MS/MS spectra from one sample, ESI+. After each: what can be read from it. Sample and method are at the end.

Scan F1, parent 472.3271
strong (>30%): 117.0546 [C5H9O3+]
medium (5-30%): 121.0647 [C8H9O+] 161.0809 [C7H13O4+] 165.0910 [C10H13O2+] 209.1172 [C12H17O3+] 233.1900 [C16H25O+] 277.2162 [C18H29O2+] 343.1752 [C17H27O7+] 472.3268 [C25H46NO7+ (precursor)]
weak (<5%): 87.0441 135.0804 147.0804 [C10H11O+] 197.1171 361.1858
Ion C25H46NO7+, likely [M+NH4]+ of C25H42O7; structure open. Likely class: Benzene and substituted derivatives. Retention time: 648 s.
Possible structures for C25H42O7 [M+NH4]+ (probability): COC(=O)COCCOCCOCCOCCOc1ccc(C(C)(C)CC(C)(C)C)cc1 (in silico) 0.21; CCCCCCCCc1ccc(OCCOCCOCCOCCOCC(=O)OC)cc1 0.04; not listed 0.75

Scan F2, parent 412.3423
strong (>30%): 95.0492 [C6H7O+] 97.0649 [C6H9O+] 113.0597 [C6H9O2+] 221.1538 [C14H21O2+]
medium (5-30%): 81.0701 [C6H9+] 93.0700 [C7H9+] 107.0856 [C8H11+] 109.1013 [C8H13+] 111.0805 [C7H11O+] 121.1012 [C9H13+] 133.1013 [C10H13+] 153.1387 185.1326 [C14H17+] 203.1432 [C14H19O+] 223.1694 [C14H23O2+] 239.1643 [C14H23O3+] 243.1953 [C14H27O3+] 367.2849 [C22H39O4+ (loss of C2H7N)]
Composition C24H46NO4+; not identified further. Retention time: 655 s.

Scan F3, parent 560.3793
strong (>30%): 117.0546 [C5H9O3+]
medium (5-30%): 87.0442 [C4H7O2+] 121.0648 [C8H9O+] 147.0805 [C10H11O+] 161.0811 [C7H13O4+] 165.0911 [C10H13O2+] 233.1902 [C16H25O+] 277.2165 [C18H29O2+] 560.3802 [C29H54NO9+ (precursor)]
weak (<5%): 89.0598 [C4H9O2+] 93.0699 107.0856 131.0704 133.0860 135.0804 149.0962 209.1174 [C12H17O3+] 321.2423
Ion C29H54NO9+, likely [M+NH4]+ of C29H50O9; structure open. Likely class: Benzene and substituted derivatives. Retention time: 647 s.
Possible structures for C29H50O9 [M+NH4]+ (probability): COC(=O)COCCOCCOCCOCCOCCOCCOc1ccc(C(C)(C)CC(C)(C)C)cc1 (in silico) 0.22; CCCCCCCCc1ccc(OCCOCCOCCOCCOCCOCCOCC(=O)OC)cc1 0.04; not listed 0.74

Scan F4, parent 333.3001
strong (>30%): 85.1013 [C6H13+] 89.0598 151.0966 [C6H15O4+]
medium (5-30%): 81.0701 [C6H9+] 87.0441 [C4H7O2+] 95.0856 [C7H11+] 107.0703 [C4H11O3+] 109.1012 [C8H13+] 119.0856 [C9H11+] 121.1012 [C9H13+] 133.0860 133.1010 [C10H13+] 135.1169 [C10H15+] 147.1170 [C11H15+] 161.1327 [C12H17+] 179.1066 187.1483 283.2422
Composition C19H41O4+; not identified further. Likely class: Organooxygen compounds. Possibly formed in the source. Retention time: 657 s.

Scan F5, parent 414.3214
strong (>30%): 89.0598 121.0648 [C8H9O+] 165.0911 [C10H13O2+] 271.1541 [C14H23O5+]
medium (5-30%): 85.1013 [C6H13+] 93.0699 [C7H9+] 133.0859 147.0804 [C10H11O+] 156.1021 [C8H14NO2+] 177.1124 183.1017 [C10H15O3+] 209.1172 [C12H17O3+] 243.1955 [C14H27O3+] 247.2056 291.2317 397.2950 [C23H41O5+ (loss of NH3)]
weak (<5%): 95.0492 227.1277
Composition C23H44NO5+; not identified further. Retention time: 647 s.

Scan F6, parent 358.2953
strong (>30%): 81.0700 [C6H9+] 93.0699 [C7H9+] 109.1012 [C8H13+] 153.1275 [C10H17O+] 154.1221 [C9H16NO+] 154.1310 155.1067 [C9H15O2+] 172.1332 [C9H18NO2+] 173.1173 [C9H17O3+]
medium (5-30%): 75.0443 [C3H7O2+] 95.0856 [C7H11+] 107.0856 [C8H11+] 108.0889 135.1168 [C10H15+] 136.1203 139.1118 [C9H15O+] 156.1383 [C9H18NO+] 174.1206
Composition C20H40NO4+; not identified further. Retention time: 635 s.

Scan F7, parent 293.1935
strong (>30%): 293.1934 [C18H29OS+ (precursor)]
medium (5-30%): 81.0701 [C6H9+] 149.0421 [C9H9S+] 163.0577 [C10H11S+] 177.0733 [C11H13S+] 191.0889 [C12H15S+] 205.1047 [C13H17S+ (loss of C5H12O)]
weak (<5%): 93.0699 [C7H9+] 95.0856 [C7H11+] 107.0856 [C8H11+] 137.1325 [C10H17+] 139.0754 151.0577 [C9H11S+] 165.0734 [C10H13S+] 219.1203 [C14H19S+ (loss of C4H10O)] 233.1355 [C15H21S+ (loss of C3H8O)] 243.2109 [C18H27+ (loss of H2OS)] 276.1909 [C18H28S+•]
Composition C18H29OS+; not identified further. Retention time: 640 s.

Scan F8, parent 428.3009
strong (>30%): 117.0546 [C5H9O3+]
medium (5-30%): 87.0442 [C4H7O2+] 121.0648 [C8H9O+] 165.0911 [C10H13O2+] 233.1902 [C16H25O+] 277.2164 [C18H29O2+] 299.1491 [C15H23O6+]
weak (<5%): 135.0804 147.0805 161.0809 221.1173 [C13H17O3+] 243.1957 428.3004 [C23H42NO6+ (precursor)]
Composition C23H42NO6+; not identified further. Likely class: Benzene and substituted derivatives. Retention time: 650 s.

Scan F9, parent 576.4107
strong (>30%): 87.0442 [C4H7O2+] 89.0598 [C4H9O2+] 121.0649 [C8H9O+] 133.0860 [C6H13O3+] 135.0805 [C9H11O+] 147.0805 [C10H11O+] 161.0962 [C11H13O+] 179.1068 [C11H15O2+] 233.1902 [C16H25O+] 247.2058 [C17H27O+] 277.2164 [C18H29O2+] 319.2269 576.4114 [C30H58NO9+ (precursor)]
medium (5-30%): 131.0704 [C6H11O3+] 145.0649 [C10H9O+] 165.0912 [C10H13O2+] 275.2012 [C18H27O2+] 512.3586 [C28H50NO7+ (loss of C2H8O2)]
Composition C30H58NO9+; not identified further. Likely class: Phenol ethers. Retention time: 652 s.

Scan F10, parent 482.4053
strong (>30%): 85.1013 [C6H13+] 89.0598 133.0860 283.1738 465.3790 [C25H53O7+ (loss of NH3)]
medium (5-30%): 177.1122
weak (<5%): 83.0857 87.0442 93.0700 97.1013 107.0856 111.1169 [C8H15+] 117.0910 195.1227 [C8H19O5+] 221.1379 239.1488 [C10H23O6+] 271.2633 315.2897
Ion C25H56NO7+, likely [M+NH4]+ of C25H52O7; structure open. Likely class: Organooxygen compounds. Retention time: 655 s.
Possible structures for C25H52O7 [M+NH4]+ (probability): CCCCCCCCCCCCCOCCOCCOCCOCCOCCOCCO 0.30; CC(C)CCCCCCCCCCOCCOCCOCCOCCOCCOCCO 0.09; not listed 0.61

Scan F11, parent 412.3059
strong (>30%): 81.0701 [C6H9+] 93.0700 [C7H9+] 95.0492 [C6H7O+] 107.0856 [C8H11+] 113.0598 [C6H9O2+] 133.1012 [C10H13+] 149.0962 [C10H13O+] 167.1069 [C10H15O2+] 219.1743 [C15H23O+] 221.1538 [C14H21O2+] 412.3078 [C23H42NO5+ (precursor)]
medium (5-30%): 95.0856 [C7H11+] 109.1011 [C8H13+] 111.0805 [C7H11O+] 121.1013 [C9H13+] 151.1118 [C10H15O+] 156.1022 [C8H14NO2+] 205.0804
Best ion formula, uncertain: C23H42NO5+. Retention time: 652 s.

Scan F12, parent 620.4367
strong (>30%): 89.0598 [C4H9O2+] 133.0860 [C6H13O3+] 233.1902 [C16H25O+] 277.2165 [C18H29O2+]
medium (5-30%): 87.0442 [C4H7O2+] 121.0649 [C8H9O+] 131.0704 [C6H11O3+] 147.0805 [C10H11O+] 149.0964 [C10H13O+] 165.0912 [C10H13O2+] 177.1124 [C8H17O4+] 209.1173 [C12H17O3+] 321.2427 [C20H33O3+] 491.2854 [C24H43O10+] 603.4108 [C32H59O10+ (loss of NH3)] 620.4371 [C32H62NO10+ (precursor)]
weak (<5%): 221.1387 [C10H21O5+] 259.2059 [C18H27O+]
Level 3: related to the [M+NH4]+ ion of Nonoxynol-9, CCCCCCCCCc1ccc(OCCOCCOCCOCCOCCOCCOCCOCCOCCO)cc1, with -CH2 (-14.0157 Da). Likely C32H58O10, observed as [M+NH4]+. Reads as one CH2 fewer (demethylated form or lower homolog). Treat the relationship as a lead only. Retention time: 627 s.

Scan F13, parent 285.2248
strong (>30%): 285.2250 [C17H33OS+ (precursor)]
medium (5-30%): 77.0058 [C2H5OS+] 81.0701 [C6H9+] 83.0857 [C6H11+] 95.0856 [C7H11+] 97.1013 [C7H13+] 109.1012 [C8H13+] 111.1169 [C8H15+] 123.1168 [C9H15+]
weak (<5%): 91.0213 [C3H7OS+] 105.0370 [C4H9OS+] 119.0526 [C5H11OS+] 125.1326 [C9H17+] 133.0682 [C6H13OS+] 137.1325 [C10H17+] 147.0838 [C7H15OS+] 151.1483 [C11H19+] 235.2424 [C17H31+ (loss of H2OS)]
Ion C17H33OS+, likely [M+H]+ of C17H32OS; structure open. Retention time: 645 s.

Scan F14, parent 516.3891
strong (>30%): 89.0598 121.0648 [C8H9O+] 133.0860 165.0911 [C10H13O2+] 359.2066 [C18H31O7+] 471.3320 [C26H47O7+ (loss of C2H7N)] 516.3896 [C28H54NO7+ (precursor)]
medium (5-30%): 87.0442 [C4H7O2+] 147.0805 [C10H11O+] 177.1123 209.1173 [C12H17O3+] 233.1902 [C16H25O+] 277.2165 [C18H29O2+] 321.2427
weak (<5%): 93.0700 [C7H9+] 253.1435 271.1541 [C14H23O5+] 315.1806 [C16H27O6+]
Ion C28H54NO7+, likely [M+NH4]+ of C28H50O7; structure open. Retention time: 628 s.

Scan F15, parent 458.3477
strong (>30%): 89.0598 121.0648 [C8H9O+] 133.0859 165.0911 [C10H13O2+] 315.1804 [C16H27O6+]
medium (5-30%): 85.1013 [C6H13+] 87.0442 [C4H7O2+] 93.0699 [C7H9+] 107.0855 [C8H11+] 111.1168 [C8H15+] 135.0804 [C9H11O+] 147.0804 [C10H11O+] 149.0962 [C10H13O+] 177.1121 209.1173 [C12H17O3+] 247.2057 [C17H27O+] 291.2320 441.3214 [C25H45O6+ (loss of NH3)]
Composition C25H48NO6+; not identified further. Likely class: Benzene and substituted derivatives. Retention time: 647 s.

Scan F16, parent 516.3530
strong (>30%): 117.0546 [C5H9O3+]
medium (5-30%): 121.0647 [C8H9O+] 147.0804 [C10H11O+] 161.0809 [C7H13O4+] 165.0910 [C10H13O2+] 233.1901 [C16H25O+] 277.2163 [C18H29O2+] 387.2015 [C19H31O8+] 516.3530 [C27H50NO8+ (precursor)]
weak (<5%): 87.0441 [C4H7O2+] 89.0597 131.0703 133.0859 135.0804 156.1020 209.1172 [C12H17O3+] 321.2427
Ion C27H50NO8+, likely [M+NH4]+ of C27H46O8; structure open. Likely class: Benzene and substituted derivatives. Retention time: 647 s.
Possible structures for C27H46O8 [M+NH4]+ (probability): COC(=O)COCCOCCOCCOCCOCCOc1ccc(C(C)(C)CC(C)(C)C)cc1 (in silico) 0.23; not listed 0.77

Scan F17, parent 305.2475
strong (>30%): 81.0701 [C6H9+] 95.0855 [C7H11+] 137.1325 [C10H17+]
medium (5-30%): 83.0857 [C6H11+] 107.0855 [C8H11+] 109.1012 [C8H13+] 161.0420 163.0577 169.1224 [C10H17O2+] 175.0576 177.0734 189.0733 203.0889 217.1047 231.1203 245.1358 255.2107 [C19H27+ (loss of CH6O2)] 305.2489 [C20H33O2+ (precursor)]
Ion C20H33O2+, likely [M+H]+ of C20H32O2; structure open. Retention time: 638 s.

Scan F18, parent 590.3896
strong (>30%): 87.0442 [C4H7O2+] 103.0391 [C4H7O3+]
medium (5-30%): 89.0598 [C4H9O2+] 121.0648 [C8H9O+] 131.0704 [C6H11O3+] 133.0860 [C6H13O3+] 135.0805 [C9H11O+] 147.0653 [C6H11O4+] 147.0805 [C10H11O+] 165.0911 [C10H13O2+] 175.0966 [C8H15O4+] 209.1176 [C12H17O3+] 233.1902 [C16H25O+] 235.1164 277.2164 [C18H29O2+] 321.2428 [C20H33O3+] 461.2382 [C22H37O10+] 590.3898 [C30H56NO10+ (precursor)]
Ion C30H56NO10+, likely [M+NH4]+ of C30H52O10; structure open. Likely class: Benzene and substituted derivatives. Retention time: 627 s.
Possible structures for C30H52O10 [M+NH4]+ (probability): CC(C)(C)CC(C)(C)c1ccc(OCCOCCOCCOCCOCCOCCOCCOCC(=O)O)cc1 (in silico) 0.18; CCCCCCCCc1ccc(OCCOCCOCCOCCOCCOCCOCCOCC(=O)O)cc1 0.07; not listed 0.75

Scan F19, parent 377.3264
strong (>30%): 85.1014 [C6H13+] 89.0598 133.0860 195.1229 [C8H19O5+]
medium (5-30%): 107.0704 [C4H11O3+] 151.0970 [C6H15O4+] 177.1125 377.3305 [C21H45O5+ (precursor)]
weak (<5%): 81.0701 [C6H9+] 83.0857 93.0701 95.0856 97.1013 99.1170 109.1013 111.1170 121.1014 [C9H13+] 151.1120
Composition C21H45O5+; not identified further. Likely class: Organooxygen compounds. Retention time: 657 s.

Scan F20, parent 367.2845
strong (>30%): 95.0492 [C6H7O+] 113.0598 [C6H9O2+]
medium (5-30%): 97.0649 [C6H9O+] 107.0856 [C8H11+] 109.1013 [C8H13+] 111.1170 [C8H15+] 119.0856 [C9H11+] 121.1013 [C9H13+] 145.1013 [C11H13+] 159.1171 [C12H15+] 161.1326 [C12H17+] 163.1120 [C11H15O+] 185.1326 [C14H17+] 203.1433 221.1539 [C14H21O2+] 322.2284
weak (<5%): 105.0700 [C8H9+] 133.1013 [C10H13+]
Composition C22H39O4+; not identified further. Retention time: 656 s.

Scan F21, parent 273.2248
strong (>30%): 273.2249 [C16H33OS+ (precursor)]
medium (5-30%): 77.0058 [C2H5OS+] 83.0857 [C6H11+] 85.1013 [C6H13+] 97.1012 [C7H13+] 111.1169 [C8H15+]
weak (<5%): 81.0701 [C6H9+] 87.0264 [C4H7S+] 91.0212 [C3H7OS+] 95.0856 [C7H11+] 101.0420 [C5H9S+] 105.0369 [C4H9OS+] 109.1012 [C8H13+] 115.0576 [C6H11S+] 119.0526 [C5H11OS+] 133.0682 [C6H13OS+] 147.0839 [C7H15OS+] 161.0995 [C8H17OS+]
Ion C16H33OS+, likely [M+H]+ of C16H32OS; structure open. Retention time: 646 s.

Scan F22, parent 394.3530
strong (>30%): 85.1013 [C6H13+] 89.0598 133.0860 195.1228 [C8H19O5+] 377.3266 [C21H45O5+ (loss of NH3)]
medium (5-30%): 87.0442 [C4H7O2+] 107.0704 [C4H11O3+] 107.0856 [C8H11+] 151.0967 [C6H15O4+] 177.1123 321.2256 394.3495 [C21H48NO5+ (precursor)]
weak (<5%): 81.0701 83.0857 99.1169 111.1168 131.1068 [C7H15O2+] 151.1118
Ion C21H48NO5+, likely [M+NH4]+ of C21H44O5; structure open. Likely class: Organooxygen compounds. Retention time: 653 s.
Possible structures for C21H44O5 [M+NH4]+ (probability): 2-[2-[2-(2-tridecoxyethoxy)ethoxy]ethoxy]ethanol, CCCCCCCCCCCCCOCCOCCOCCOCCO 0.13; 2-[2-[2-(2-tridecan-7-yloxyethoxy)ethoxy]ethoxy]ethanol, CCCCCCC(CCCCCC)OCCOCCOCCOCCO 0.06; CCCCCCCCCCCC(C)OCCOCCOCCOCCO (in silico) 0.04; not listed 0.77

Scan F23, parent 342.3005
strong (>30%): 81.0701 [C6H9+] 95.0856 [C7H11+] 109.1012 [C8H13+] 127.1118 [C8H15O+] 161.1326 [C12H17+] 179.1431 [C12H19O+] 197.1537 [C12H21O2+] 198.1853 [C12H24NO+] 214.1802 [C12H24NO2+] 297.2250
medium (5-30%): 83.0857 [C6H11+] 85.0649 [C5H9O+] 97.1012 [C7H13+] 133.1012 [C10H13+] 137.1325 [C10H17+] 163.1482 [C12H19+] 181.1588 [C12H21O+] 215.1643 [C12H23O3+]
Composition C20H40NO3+; not identified further. Retention time: 653 s.

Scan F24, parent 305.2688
strong (>30%): 89.0598
medium (5-30%): 81.0701 [C6H9+] 83.0857 [C6H11+] 85.1013 [C6H13+] 95.0856 [C7H11+] 107.0703 [C4H11O3+] 133.0860 137.1325 [C10H17+] 151.0966 [C6H15O4+] 161.0420 163.0577 175.0577 177.0734 189.0733 203.0889 217.1048 231.1203 245.1359
Ion C17H37O4+, likely [M+H]+ of C17H36O4; structure open. Likely class: Organooxygen compounds. Retention time: 644 s.

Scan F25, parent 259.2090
strong (>30%): 259.2093 [C15H31OS+ (precursor)]
medium (5-30%): 77.0058 [C2H5OS+] 83.0857 [C6H11+] 85.1013 [C6H13+] 97.1013 [C7H13+] 105.0370 [C4H9OS+] 133.0682 [C6H13OS+]
weak (<5%): 81.0701 [C6H9+] 87.0264 [C4H7S+] 91.0213 [C3H7OS+] 95.0856 [C7H11+] 101.0420 [C5H9S+] 109.1013 [C8H13+] 111.1169 [C8H15+] 115.0577 [C6H11S+] 119.0526 [C5H11OS+] 123.1168 [C9H15+] 147.0838 [C7H15OS+]
Ion C15H31OS+, likely [M+H]+ of C15H30OS; structure open. Retention time: 627 s.

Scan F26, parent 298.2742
strong (>30%): 81.0700 [C6H9+] 83.0857 [C6H11+] 85.1013 [C6H13+] 95.0855 [C7H11+] 97.1012 [C7H13+] 109.1012 [C8H13+] 119.0855 [C9H11+] 123.1168 [C9H15+] 137.1325 [C10H17+] 155.1430 [C10H19O+] 245.2265 [C18H29+ (loss of 2 H2O + NH3)] 263.2371 [C18H31O+ (loss of H2O + NH3)]
medium (5-30%): 93.0699 [C7H9+] 111.1168 [C8H15+] 121.1011 [C9H13+] 133.1012 [C10H13+] 147.1168 [C11H15+] 281.2476 [C18H33O2+ (loss of NH3)]
Composition C18H36NO2+; not identified further. Likely class: Fatty Acyls. Retention time: 635 s.

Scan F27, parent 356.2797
strong (>30%): 121.0649 [C8H9O+] 165.0912 [C10H13O2+] 227.1280 [C12H19O4+]
medium (5-30%): 89.0598 93.0700 [C7H9+] 133.0860 139.0754 [C8H11O2+] 149.0962 [C10H13O+] 167.1072 [C10H15O2+] 185.1174 [C10H17O3+]
weak (<5%): 81.0701 95.0492 [C6H7O+] 95.0856 147.0805 [C10H11O+] 209.1174 233.1901 277.2167 339.2544
Ion C20H38NO4+, likely [M+NH4]+ of C20H34O4; structure open. Likely class: Benzene and substituted derivatives. Retention time: 637 s.
Possible structures for C20H34O4 [M+NH4]+ (probability): CC(C)(C)CC(C)(C)c1ccc(OCCOCCOCCO)cc1 0.49; not listed 0.51

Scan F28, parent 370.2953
strong (>30%): 121.0648 [C8H9O+] 165.0911 [C10H13O2+] 227.1279 [C12H19O4+]
medium (5-30%): 85.1013 [C6H13+] 89.0598 93.0699 [C7H9+] 133.0860 139.0754 [C8H11O2+] 163.1119 [C11H15O+] 191.1431 [C13H19O+]
weak (<5%): 81.0701 91.0542 95.0492 [C6H7O+] 95.0855 147.0804 [C10H11O+] 180.1383 [C11H18NO+] 209.1172 297.2253
Ion C21H40NO4+, likely [M+NH4]+ of C21H36O4; structure open. Likely class: Phenol ethers. Retention time: 649 s.
Possible structures for C21H36O4 [M+NH4]+ (probability): CCCCCCC(C)(C)c1ccc(OCCOCCOCCO)cc1 0.29; not listed 0.71

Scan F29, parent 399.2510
strong (>30%): 199.0730 [C6H16O5P+] 299.1620 [C12H28O6P+]
medium (5-30%): 83.0857 [C6H11+] 98.9842 [H4O4P+] 101.0962 [C6H13O+] 124.9999 [C2H6O4P+] 143.0105 [C2H8O5P+] 271.1542 399.2514 [C18H40O7P+ (precursor)]
weak (<5%): 81.0701 89.0598 93.0700 107.0856 121.0648 133.1013 151.1116 165.0912 243.0993 [C8H20O6P+]
[M+H]+ of C18H39O7P. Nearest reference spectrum Tri(butoxyethyl)phosphate, CCCCOCCOP(=O)(OCCOCCCC)OCCOCCCC; the fit is partial, so an isomer is as likely. Belongs to Organic acids and derivatives > Organic phosphoric acids and derivatives. Retention time: 631 s.

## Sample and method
Source given for the study: environmental samples
Mass spectrometer: Q Exactive
Study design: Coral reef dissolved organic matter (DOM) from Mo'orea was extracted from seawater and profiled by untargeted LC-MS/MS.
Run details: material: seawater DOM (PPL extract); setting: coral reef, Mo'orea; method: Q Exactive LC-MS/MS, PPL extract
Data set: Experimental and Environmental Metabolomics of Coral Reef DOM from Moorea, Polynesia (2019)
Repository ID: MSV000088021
